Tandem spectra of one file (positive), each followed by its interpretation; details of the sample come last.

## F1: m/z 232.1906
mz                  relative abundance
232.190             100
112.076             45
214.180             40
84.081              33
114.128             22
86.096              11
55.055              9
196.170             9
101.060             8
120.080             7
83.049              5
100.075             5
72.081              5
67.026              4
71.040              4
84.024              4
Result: Ion C12H26NO3+, likely [M+H]+ of C12H25NO3; structure open. Observed at 161 s.
Annotated peaks: 232.190 precursor; 214.180 C12H24NO2+ loss of H2O; 196.170 C12H22NO+ loss of 2 H2O; 120.080 C8H10N+; 114.128 C7H16N+; 112.076 C6H10NO+; 101.060 C5H9O2+; 100.075 C5H10NO+; 86.096 C5H12N+; 84.081 C5H10N+; 83.049 C5H7O+; 72.081 C4H10N+; 55.055 C4H7+

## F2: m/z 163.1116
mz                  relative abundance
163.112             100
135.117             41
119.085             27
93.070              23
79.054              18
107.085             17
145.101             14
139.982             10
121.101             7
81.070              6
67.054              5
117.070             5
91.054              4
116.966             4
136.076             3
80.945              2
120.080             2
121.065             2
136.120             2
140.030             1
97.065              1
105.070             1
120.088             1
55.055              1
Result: Composition C11H15O+; not identified further. Observed at 161 s.
Annotated peaks: 163.112 precursor; 145.101 C11H13+ loss of H2O; 135.117 C10H15+ loss of CO; 121.101 C9H13+ loss of C2H2O; 121.065 C8H9O+ loss of C3H6; 119.085 C9H11+ loss of C2H4O; 117.070 C9H9+ loss of C2H6O; 107.085 C8H11+ loss of C3H4O; 93.070 C7H9+ loss of C4H6O; 91.054 C7H7+ loss of C4H8O; 81.070 C6H9+ loss of C5H6O; 79.054 C6H7+ loss of C5H8O; 67.054 C5H7+ loss of C6H8O

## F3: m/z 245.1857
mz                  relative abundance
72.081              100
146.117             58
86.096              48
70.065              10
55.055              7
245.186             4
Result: Ion C12H25N2O3+, likely [M+H]+ of C12H24N2O3; structure open. Class: Carboxylic acids and derivatives. Observed at 162 s.
Annotated peaks: 245.186 precursor; 146.117 C7H16NO2+ loss of C5H9NO; 86.096 C5H12N+; 72.081 C4H10N+; 70.065 C4H8N+; 55.055 C4H7+

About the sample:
Source: Rattus
MS platform: Q Exactive
Preparation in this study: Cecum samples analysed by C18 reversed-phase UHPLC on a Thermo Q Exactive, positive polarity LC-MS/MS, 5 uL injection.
Material: cecum
Method: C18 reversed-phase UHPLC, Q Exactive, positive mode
Study: SEED - Rat Cecum
